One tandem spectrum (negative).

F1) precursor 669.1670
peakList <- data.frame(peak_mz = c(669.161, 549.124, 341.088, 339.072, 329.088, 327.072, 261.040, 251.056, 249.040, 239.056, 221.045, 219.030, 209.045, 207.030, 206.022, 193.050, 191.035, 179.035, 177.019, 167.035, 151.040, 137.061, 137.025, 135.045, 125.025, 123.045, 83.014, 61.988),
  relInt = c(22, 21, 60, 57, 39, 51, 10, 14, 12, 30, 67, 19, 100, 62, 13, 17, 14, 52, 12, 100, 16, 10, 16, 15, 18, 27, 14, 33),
  label = c(NA, NA, "C15H17O9-", "C15H15O9-", "C14H17O9-", "C14H15O9-", "C13H9O6-", "C12H11O6-", NA, "C11H11O6-", "C11H9O5-", "C11H7O5-", "C10H9O5-", "C10H7O5-", "C10H6O5-•", "C10H9O4-", "C10H7O4-", "C9H7O4-", "C9H5O4-", "C8H7O4-", "C8H7O3-", "C8H9O2-", "C7H5O3-", "C8H7O2-", "C6H5O3-", "C7H7O2-", "C4H3O2-", NA))
Ion formula C29H33O18-; adduct and structure open. Energy setting: 27.5.

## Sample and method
Source given for the study: Zanthoxylum armatum
Mass spectrometer: Q Exactive
Study: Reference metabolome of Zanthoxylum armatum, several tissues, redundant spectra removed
